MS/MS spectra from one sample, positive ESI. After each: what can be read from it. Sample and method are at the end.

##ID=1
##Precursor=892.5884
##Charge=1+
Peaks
82.0020=15
273.1740=18
332.9481=18
332.9954=20
339.2881=24 C21H39O3+
615.5278=100
Lipid: PI 37:3 (C46H83O13P, [M+NH4]+). Only the total of carbons and double bonds is known.

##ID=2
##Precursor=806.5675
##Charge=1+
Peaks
184.0728=100 C5H15NO4P+
218.9408=4
411.1253=3
Level 3: PC 38:6 | C46H80NO8P | [M+H]+.

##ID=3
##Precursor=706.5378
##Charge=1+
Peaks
184.0727=100 C5H15NO4P+
706.5338=8 precursor
Lipid PC 30:0 (C38H76NO8P, [M+H]+); chains and positions are not fixed.

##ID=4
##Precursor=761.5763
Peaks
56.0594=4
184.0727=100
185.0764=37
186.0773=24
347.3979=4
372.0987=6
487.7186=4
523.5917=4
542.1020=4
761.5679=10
Unknown.

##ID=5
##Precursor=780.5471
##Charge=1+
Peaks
56.0565=25
66.8889=23
86.0964=31 C5H12N+
137.9678=29
146.9814=79 C2H5NaO4P+
184.0725=59
207.8240=28
293.3464=29
350.1288=30
475.7707=33
575.4949=40
597.4836=82
721.4730=94 C39H71NaO8P+ (C3H9N lost)
780.5475=100 precursor
Ion C42H80NNaO8P+, likely [M+Na]+ of C42H80NO8P; structure open.

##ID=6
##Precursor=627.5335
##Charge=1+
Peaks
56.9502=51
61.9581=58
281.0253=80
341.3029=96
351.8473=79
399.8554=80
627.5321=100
No annotation.

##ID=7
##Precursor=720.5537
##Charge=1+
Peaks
111.0282=3
184.0726=100 C5H15NO4P+
625.0201=3
720.5471=6 precursor
Fragments are those of a phosphatidylcholine. Mass fits PC 31:0, C39H78NO8P, as [M+H]+.

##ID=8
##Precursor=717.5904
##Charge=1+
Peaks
62.9055=5
80.9970=5 C4HO2+
94.9848=6
184.0728=100 C5H15NO4P+
304.2528=5
456.4453=6
Fragments are those of a sphingomyelin. Mass fits SM 35:1;O2, C40H81N2O6P, as [M+H]+.

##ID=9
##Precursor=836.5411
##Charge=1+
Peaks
83.9984=11
153.9982=12 C2H4NO7+
184.0722=21
192.7699=11
309.1197=15 C15H19NO6+•
338.2306=12 C19H32NO4+
376.2084=16 C14H35NO8P+
651.5306=100
659.2153=16
Lipid: PS 40:6 (C46H78NO10P, [M+H]+).

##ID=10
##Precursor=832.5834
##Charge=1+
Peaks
126.0847=8
184.0728=100 C5H15NO4P+
304.7976=7
552.0703=11
624.0394=8
Lipid: PC 40:7 (C48H82NO8P, [M+H]+).

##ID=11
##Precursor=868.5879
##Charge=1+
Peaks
75.8893=11
151.9200=12
174.0379=10
200.2404=10
547.4449=13 C31H64O5P+
591.5300=100 C38H71O4+
809.9299=13
Level 3: PI 35:1 | C44H83O13P | [M+NH4]+.

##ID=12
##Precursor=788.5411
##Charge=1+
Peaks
67.0594=4
265.2514=7 C18H33O+
339.2887=4 C21H39O3+
352.2828=5 C21H38NO3+
603.5329=100 C39H71O4+ (C3H8NO6P lost)
PS 36:2, C42H78NO10P, [M+H]+; phosphatidylserine by its class-specific fragments.

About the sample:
Source: Homo sapiens
Instrument: Thermo Q Exactive Orbitrap
Sample: material: prostate cancer cells; extract: butanol-methanol 1:1; strain: CWR22res; genotype: empty vector control; condition: CWR22res_EV; chromatography: Reversed phase; Acquity CSH C18 (100 x 2.1mm, 1.7um)
Title: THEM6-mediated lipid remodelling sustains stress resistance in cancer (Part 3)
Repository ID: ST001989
